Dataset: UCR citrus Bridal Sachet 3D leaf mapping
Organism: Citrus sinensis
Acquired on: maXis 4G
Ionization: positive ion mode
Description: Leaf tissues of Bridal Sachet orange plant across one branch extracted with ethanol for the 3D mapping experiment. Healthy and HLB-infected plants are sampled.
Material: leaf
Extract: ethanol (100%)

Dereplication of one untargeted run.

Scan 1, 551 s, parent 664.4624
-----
89.0585  9 = C4H9O2+;
121.0652  5 = C8H9O+;
133.0835  9;
147.0772  8;
165.0887  6;
177.1155  5;
209.1149  3 = C12H17O3+;
233.1908  12;
234.1995  3;
277.1888  3;
277.2182  14;
278.2178  4;
321.2489  5;
535.3203  3;
647.4384  21 = C34H63O11+ (loss of NH3);
648.4321  7 = C33H62NO11+ (loss of CH4);
649.4486  3;
664.4622  100 = precursor
-----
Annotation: The ion is C34H66NO11+. Class: Benzene and substituted derivatives. Estimated probability 0.99.

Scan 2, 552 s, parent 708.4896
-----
87.0444  2 = C4H7O2+;
89.0591  7 = C4H9O2+;
133.0844  5 = C6H13O3+;
147.0778  4;
149.0944  2 = C10H13O+;
177.1089  2;
233.1935  9;
234.1939  2;
259.2041  2 = C18H27O+;
277.2137  11 = C18H29O2+;
303.1429  2 = C14H23O7+;
322.2419  2;
331.1706  2 = C23H23O2+;
607.2561  2;
691.4648  18 = C36H67O12+ (loss of NH3);
692.4620  12 = C35H66NO12+ (loss of CH4);
693.4785  3;
708.4920  100 = precursor
-----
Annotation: The ion is C36H70NO12+. Estimated probability 0.98.

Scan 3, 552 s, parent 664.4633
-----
89.0590  9 = C4H9O2+;
133.0843  6 = C6H13O3+;
147.0779  2;
149.1322  3 = C11H17+;
150.0692  2;
165.0932  2;
177.1109  2;
177.1258  2 = C12H17O+;
178.1279  2;
221.1396  2;
233.1915  13;
277.2151  11 = C18H29O2+;
278.2216  3;
321.2376  2;
535.3157  3;
647.4308  17 = C34H63O11+ (loss of NH3);
648.4316  9 = C33H62NO11+ (loss of CH4);
664.4646  100 = precursor
-----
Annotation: The ion is C34H66NO11+. Class: Benzene and substituted derivatives. Estimated probability 0.99.

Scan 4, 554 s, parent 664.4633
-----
89.0592  5 = C4H9O2+;
121.0627  6;
133.0852  10 = C6H13O3+;
134.0857  2;
147.0814  3 = C10H11O+;
165.0855  4;
175.0933  2;
177.1148  5;
209.1148  2 = C12H17O3+;
233.1887  14;
234.1962  2;
277.2093  7;
321.2410  2 = C20H33O3+;
535.3151  2;
647.4368  28 = C34H63O11+ (loss of NH3);
648.4340  7 = C33H62NO11+ (loss of CH4);
649.4505  3;
664.4643  100 = precursor
-----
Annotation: The ion is C34H66NO11+. Class: Benzene and substituted derivatives. Estimated probability 0.99.

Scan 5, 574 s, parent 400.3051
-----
89.0594  15;
103.0344  14;
121.0633  19 = C8H9O+;
133.0857  12;
233.1650  16;
240.9345  10;
262.9619  8;
271.1519  100 = C14H23O5+;
272.1566  13;
299.9688  8;
309.9433  9;
316.9331  8;
352.9904  10;
363.1062  9;
383.2789  63 = C22H39O5+ (loss of NH3);
384.2959  12;
384.7634  10;
400.3035  18 = precursor
-----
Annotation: The ion is C22H42NO5+. Estimated probability 0.91.

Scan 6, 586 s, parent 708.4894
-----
89.0590  13 = C4H9O2+;
121.0643  3 = C8H9O+;
122.0693  3;
133.0819  13;
147.0817  5;
149.0968  4 = C10H13O+;
165.0885  3;
175.0931  3;
177.1140  7;
178.0930  2;
233.1901  18;
234.1920  7;
265.1583  4 = C19H21O+;
277.2136  14 = C18H29O2+;
278.2119  3 = C17H28NO2+;
691.4653  22 = C36H67O12+ (loss of NH3);
692.4633  10;
708.4878  100 = precursor
-----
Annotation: The ion is C36H70NO12+. Estimated probability 0.98.

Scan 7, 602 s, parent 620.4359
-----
89.0592  3 = C4H9O2+;
121.0638  4 = C8H9O+;
131.0692  2 = C6H11O3+;
133.0850  5 = C6H13O3+;
147.0797  2 = C10H11O+;
165.0891  2 = C10H13O2+;
177.1106  4;
209.1148  1 = C12H17O3+;
233.1896  8;
277.2154  7 = C18H29O2+;
278.2170  3;
321.2412  4 = C20H33O3+;
491.2814  4 = C24H43O10+;
559.3801  1 = C30H55O9+ (loss of C2H7NO);
603.4100  27 = C32H59O10+ (loss of NH3);
604.4075  7 = C31H58NO10+ (loss of CH4);
605.4238  2;
620.4363  100 = precursor
-----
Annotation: The ion is C32H62NO10+. Class: Benzene and substituted derivatives. Estimated probability 0.99.

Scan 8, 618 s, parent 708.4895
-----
89.0587  11 = C4H9O2+;
91.0536  2 = C7H7+;
121.0672  3;
122.0655  2;
133.0838  7;
149.0961  2 = C10H13O+;
165.0869  2;
177.1120  5;
221.1369  2 = C10H21O5+;
233.1898  10;
234.1935  3;
277.1822  2;
277.2137  13 = C18H29O2+;
321.2441  3;
691.4656  15 = C36H67O12+ (loss of NH3);
692.4814  5;
693.4688  2;
708.4864  100 = precursor
-----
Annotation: The ion is C36H70NO12+. Estimated probability 0.93.

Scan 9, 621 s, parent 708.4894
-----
89.0593  7 = C4H9O2+;
121.0609  3;
133.0846  8 = C6H13O3+;
147.0754  3;
163.1077  2;
177.1091  4;
199.0918  2;
209.1144  2 = C12H17O3+;
233.1887  10;
234.1900  2;
277.2135  9 = C18H29O2+;
278.2151  4;
283.1774  2;
309.1845  2 = C21H25O2+;
691.4609  13 = C36H67O12+ (loss of NH3);
692.4655  7;
693.4840  2;
708.4889  100 = precursor
-----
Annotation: Likely formula C36H66O12 ([M+NH4]+, ion C36H70NO12+). Estimated probability 0.93.
Possible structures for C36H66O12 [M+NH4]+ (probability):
Octoxynol-11, CC(C)(C)CC(C)(C)c1ccc(OCCOCCOCCOCCOCCOCCOCCOCCOCCOCCOCCO)cc1 0.51
CCCCCCCCc1ccc(OCCOCCOCCOCCOCCOCCOCCOCCOCCOCCOCCO)cc1 0.11
something else 0.38

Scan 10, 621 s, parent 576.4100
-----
89.0593  7 = C4H9O2+;
121.0646  7 = C8H9O+;
133.0871  9;
147.0768  2;
165.0895  3 = C10H13O2+;
177.1102  6;
221.1327  2 = C17H17+;
233.1874  10;
277.2151  7 = C18H29O2+;
278.2203  5;
321.2424  3;
447.2572  5 = C22H39O9+;
448.2579  2;
559.3844  41 = C30H55O9+ (loss of NH3);
560.3897  10;
561.3935  2;
576.4097  100 = precursor
-----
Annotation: The ion is C30H58NO9+. Class: Benzene and substituted derivatives. Estimated probability 1.00.

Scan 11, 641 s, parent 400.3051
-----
89.0579  15;
121.0638  11 = C8H9O+;
133.0841  8;
149.0974  5;
165.0930  5;
183.1028  4;
227.1258  11 = C12H19O4+;
233.1923  5;
271.1537  100 = C14H23O5+;
272.1576  26;
277.2137  6;
287.1702  6;
383.2780  47 = C22H39O5+ (loss of NH3);
384.2843  10;
384.3277  5;
398.3565  5;
400.3029  8 = precursor
-----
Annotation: The ion is C22H42NO5+. Estimated probability 0.90.

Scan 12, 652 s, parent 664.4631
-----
87.0435  3 = C4H7O2+;
89.0589  8 = C4H9O2+;
121.0625  2;
133.0844  13 = C6H13O3+;
147.0797  2 = C10H11O+;
149.0949  2 = C10H13O+;
165.0935  3;
177.1135  8;
233.1894  13;
234.1928  2;
277.2141  14 = C18H29O2+;
278.2182  2;
535.3145  2 = C26H47O11+;
603.4072  2 = C32H59O10+ (loss of C2H7NO);
647.4351  20 = C34H63O11+ (loss of NH3);
648.4374  11;
649.4457  1;
664.4631  100 = precursor
-----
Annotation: The ion is C34H66NO11+. Class: Benzene and substituted derivatives. Estimated probability 0.99.

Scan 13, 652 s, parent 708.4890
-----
87.0433  2 = C4H7O2+;
89.0597  9 = C4H9O2+;
90.0628  1;
91.0536  2 = C7H7+;
133.0880  10;
135.0803  3 = C9H11O+;
147.0773  4;
165.0931  3;
177.1076  2;
233.1906  18;
277.2157  14 = C18H29O2+;
278.2181  3;
279.1577  2 = C16H23O4+;
309.1852  1 = C21H25O2+;
691.4673  18;
692.4730  5;
693.4609  3;
708.4890  100 = precursor
-----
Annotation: The ion is C36H70NO12+. Estimated probability 0.98.

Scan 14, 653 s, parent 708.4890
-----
89.0582  11 = C4H9O2+;
121.0606  3;
133.0841  11 = C6H13O3+;
135.0772  3;
147.0821  3;
150.0663  2;
165.0889  4 = C10H13O2+;
177.1115  2;
209.1152  2 = C12H17O3+;
233.1891  18;
234.1924  3;
259.2045  2 = C18H27O+;
277.2147  15 = C18H29O2+;
278.2170  3;
691.4685  15;
692.4591  10 = C35H66NO12+ (loss of CH4);
693.4688  2;
708.4890  100 = precursor
-----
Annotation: The ion is C36H70NO12+. Estimated probability 0.98.

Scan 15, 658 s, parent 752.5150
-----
87.0430  3 = C4H7O2+;
89.0593  9 = C4H9O2+;
121.0636  2 = C8H9O+;
133.0851  7 = C6H13O3+;
147.0780  3;
149.0957  3 = C10H13O+;
150.0671  2;
163.1113  2 = C11H15O+;
177.1127  5;
211.1382  2;
219.1290  2;
233.1889  13;
277.2158  14 = C18H29O2+;
321.2427  2 = C20H33O3+;
735.4884  11 = C38H71O13+ (loss of NH3);
736.4918  7;
737.4785  2;
752.5153  100 = precursor
-----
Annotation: Likely formula C38H70O13 ([M+NH4]+, ion C38H74NO13+). Estimated probability 0.92.
Possible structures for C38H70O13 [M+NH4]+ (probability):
CC(C)(C)CC(C)(C)c1ccc(OCCOCCOCCOCCOCCOCCOCCOCCOCCOCCOCCOCCO)cc1 0.09
CCCCCCCCc1ccc(OCCOCCOCCOCCOCCOCCOCCOCCOCCOCCOCCOCCO)cc1 0.09
something else 0.82

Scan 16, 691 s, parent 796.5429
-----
89.0590  13 = C4H9O2+;
121.0632  10 = C8H9O+;
133.0833  16;
135.0790  3 = C9H11O+;
149.0983  3;
165.0911  7 = C10H13O2+;
175.0994  4;
193.1001  2 = C15H13+;
233.1903  17;
234.1873  3;
277.2118  10;
279.1618  3;
322.2231  2 = C15H32NO6+;
625.3978  3;
779.5099  8 = C40H75O14+ (loss of NH3);
780.5242  6;
781.5118  2;
796.5414  100 = precursor
-----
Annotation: The ion is C40H78NO14+. Estimated probability 0.96.

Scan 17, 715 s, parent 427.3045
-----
89.0587  11;
121.0634  12 = C8H9O+;
133.0847  23;
160.1251  11;
177.0919  15 = C11H13O2+;
177.1138  12;
187.0974  11 = C9H15O4+;
190.8931  9;
209.1148  19 = C12H17O3+;
210.1169  11;
221.1402  10;
233.1859  12;
252.8554  15;
272.1722  11;
277.2194  11;
314.8128  10;
315.1790  100 = C16H27O6+;
385.2222  10
-----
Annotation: The ion is C24H43O6+. This ion alone may not settle the call. Estimated probability 0.96.

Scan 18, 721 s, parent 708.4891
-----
87.0442  1 = C4H7O2+;
89.0592  13 = C4H9O2+;
90.0623  1;
121.0640  2 = C8H9O+;
133.0843  10 = C6H13O3+;
147.0806  4 = C10H11O+;
150.0641  1;
165.0920  3;
175.0940  2;
177.1105  4;
233.1886  13;
234.1899  3;
277.2145  11 = C18H29O2+;
278.2171  2;
321.2470  2;
691.4636  17 = C36H67O12+ (loss of NH3);
692.4598  8 = C35H66NO12+ (loss of CH4);
708.4882  100 = precursor
-----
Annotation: The ion is C36H70NO12+. Estimated probability 0.98.

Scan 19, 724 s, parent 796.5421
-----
89.0579  14 = C4H9O2+;
121.0610  3;
133.0859  11 = C6H13O3+;
149.1064  2;
165.0891  5 = C10H13O2+;
177.1108  4;
191.1067  2 = C12H15O2+;
199.0910  2;
233.1880  12;
277.2155  16 = C18H29O2+;
278.2161  3;
321.2415  3 = C20H33O3+;
625.3811  3 = C30H57O13+;
669.4139  3;
779.5117  11 = C40H75O14+ (loss of NH3);
780.5145  7 = C39H74NO14+ (loss of CH4);
794.5770  3;
796.5410  100 = precursor
-----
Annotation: The ion is C40H78NO14+. Estimated probability 0.96.

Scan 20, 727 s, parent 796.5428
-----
87.0428  3 = C4H7O2+;
89.0592  10 = C4H9O2+;
121.0609  2;
131.0701  3 = C6H11O3+;
133.0852  11 = C6H13O3+;
147.0815  5;
149.0970  3 = C10H13O+;
177.1122  5;
233.1888  13;
277.2159  10 = C18H29O2+;
287.1462  3 = C14H23O6+;
321.2392  4 = C20H33O3+;
519.2919  2;
625.3944  3;
626.3933  3;
779.5150  12 = C40H75O14+ (loss of NH3);
780.5192  8;
796.5425  100 = precursor
-----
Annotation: Likely formula C40H74O14 ([M+NH4]+, ion C40H78NO14+). Estimated probability 0.91.
Possible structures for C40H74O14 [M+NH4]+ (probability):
Triton X-100.13, CC(C)(C)CC(C)(C)c1ccc(OCCOCCOCCOCCOCCOCCOCCOCCOCCOCCOCCOCCOCCO)cc1 0.50
CCCCCCCCc1ccc(OCCOCCOCCOCCOCCOCCOCCOCCOCCOCCOCCOCCOCCO)cc1 0.11
something else 0.39

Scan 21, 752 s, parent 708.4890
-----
89.0593  8 = C4H9O2+;
121.0650  6 = C8H9O+;
131.0676  2;
133.0848  14 = C6H13O3+;
147.0795  3 = C10H11O+;
149.0950  2 = C10H13O+;
150.0667  2;
165.0891  4 = C10H13O2+;
177.1132  5;
233.1899  15;
234.1967  2;
259.2058  2 = C18H27O+;
277.2145  8 = C18H29O2+;
278.2200  2;
321.2422  2 = C20H33O3+;
691.4582  14 = C36H67O12+ (loss of NH3);
692.4653  8;
708.4886  100
-----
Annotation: The ion is C36H70NO12+. Estimated probability 0.98.

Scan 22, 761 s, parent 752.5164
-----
87.0426  1 = C4H7O2+;
89.0585  9 = C4H9O2+;
131.0678  1;
133.0841  9 = C6H13O3+;
147.0800  2 = C10H11O+;
165.0898  2 = C10H13O2+;
177.1123  4;
209.1205  1;
232.0876  1;
233.1863  9;
234.1923  2;
277.2143  6 = C18H29O2+;
278.2218  2;
523.2678  1 = C24H43O12+;
735.4896  14 = C38H71O13+ (loss of NH3);
736.4860  7 = C37H70NO13+ (loss of CH4);
750.5158  1;
752.5154  100 = precursor
-----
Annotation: The ion is C38H74NO13+. Estimated probability 0.99.

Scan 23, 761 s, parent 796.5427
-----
89.0600  9 = C4H9O2+;
121.0646  5 = C8H9O+;
133.0840  10 = C6H13O3+;
147.0765  4;
148.0811  2;
165.0899  5 = C10H13O2+;
177.1115  7;
233.1886  14;
234.1920  5;
277.2135  16 = C18H29O2+;
278.2189  2;
287.1512  2;
301.1620  2 = C15H25O6+;
321.2489  3;
626.3944  6;
779.5156  9 = C40H75O14+ (loss of NH3);
780.5183  8;
796.5402  100 = precursor
-----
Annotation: Likely formula C40H74O14 ([M+NH4]+, ion C40H78NO14+). Estimated probability 0.91.
Possible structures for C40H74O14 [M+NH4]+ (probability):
Triton X-100.13, CC(C)(C)CC(C)(C)c1ccc(OCCOCCOCCOCCOCCOCCOCCOCCOCCOCCOCCOCCOCCO)cc1 0.50
CCCCCCCCc1ccc(OCCOCCOCCOCCOCCOCCOCCOCCOCCOCCOCCOCCOCCO)cc1 0.11
something else 0.39

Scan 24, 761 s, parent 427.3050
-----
81.0327  15 = C5H5O+;
90.9820  13;
133.0812  12;
165.0876  19;
177.1115  10;
188.1018  14;
209.1180  14 = C12H17O3+;
233.1853  37;
260.0635  14;
271.1893  12 = C15H27O4+;
277.2162  10 = C18H29O2+;
278.2132  10;
280.8494  10;
310.8218  10;
315.1780  100 = C16H27O6+;
322.2452  10;
364.7301  10;
427.3015  35 = precursor
-----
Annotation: The ion is C24H43O6+. This ion alone may not settle the call. Estimated probability 0.98.

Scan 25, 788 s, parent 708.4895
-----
87.0437  2 = C4H7O2+;
89.0595  8 = C4H9O2+;
121.0619  3;
131.0681  2;
133.0851  9 = C6H13O3+;
147.0809  2 = C10H11O+;
165.0893  3 = C10H13O2+;
177.1137  6;
209.1172  1 = C12H17O3+;
221.1402  2;
233.1894  13;
277.2151  13 = C18H29O2+;
278.2184  2;
321.2398  1 = C20H33O3+;
691.4620  16 = C36H67O12+ (loss of NH3);
692.4578  7 = C35H66NO12+ (loss of CH4);
693.4803  1;
708.4913  100 = precursor
-----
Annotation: The ion is C36H70NO12+. Estimated probability 0.98.

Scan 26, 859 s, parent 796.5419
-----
87.0437  5 = C4H7O2+;
89.0593  10 = C4H9O2+;
121.0648  4 = C8H9O+;
133.0835  6;
135.0800  2 = C9H11O+;
147.0801  3 = C10H11O+;
149.0983  3;
165.0878  3;
177.1151  5;
233.1889  14;
234.1925  2;
277.2124  8;
311.2934  4 = C20H39O2+;
321.2440  3;
779.5127  8 = C40H75O14+ (loss of NH3);
780.5157  5;
781.5292  3;
796.5425  100 = precursor
-----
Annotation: The ion is C40H78NO14+. Estimated probability 0.96.

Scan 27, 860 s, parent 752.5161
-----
87.0422  4 = C4H7O2+;
89.0584  10 = C4H9O2+;
121.0628  5 = C8H9O+;
133.0853  12 = C6H13O3+;
134.0857  2;
135.0786  2 = C9H11O+;
147.0793  3 = C10H11O+;
150.0670  3;
165.0905  2 = C10H13O2+;
175.0937  2;
177.1122  7;
209.1203  2;
233.1873  13;
277.2136  17 = C18H29O2+;
278.2205  3;
735.4902  15 = C38H71O13+ (loss of NH3);
736.4869  6 = C37H70NO13+ (loss of CH4);
752.5148  100
-----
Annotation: The ion is C38H74NO13+. Estimated probability 0.99.

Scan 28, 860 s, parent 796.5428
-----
87.0427  3 = C4H7O2+;
89.0600  10 = C4H9O2+;
121.0630  4 = C8H9O+;
133.0847  13 = C6H13O3+;
147.0793  3 = C10H11O+;
177.1131  4;
199.0888  3;
233.1896  16;
277.2129  14 = C18H29O2+;
311.2927  8 = C20H39O2+;
312.2904  3 = C19H38NO2+;
375.1978  3 = C18H31O8+;
625.4000  3;
669.4180  3;
779.5124  7 = C40H75O14+ (loss of NH3);
780.5169  6;
781.5150  3;
796.5425  100 = precursor
-----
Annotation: The ion is C40H78NO14+. Estimated probability 0.96.

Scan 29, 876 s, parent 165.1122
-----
83.0597  3 = C4H7N2+ (loss of C4H6N2);
107.0587  21 = C6H7N2+ (loss of C2H6N2);
124.0861  16 = C6H10N3+ (loss of C2H3N);
132.0668  4;
148.0869  35 = C8H10N3+ (loss of NH3);
149.0707  3;
165.1120  100 = precursor
-----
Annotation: The ion is C8H13N4+. Estimated probability 1.00.

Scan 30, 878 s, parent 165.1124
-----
107.0597  15 = C6H7N2+ (loss of C2H6N2);
124.0833  4;
125.0870  5;
147.0903  2;
148.0871  42 = C8H10N3+ (loss of NH3);
165.1127  100 = precursor
-----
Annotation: The ion is C8H13N4+. Estimated probability 1.00.
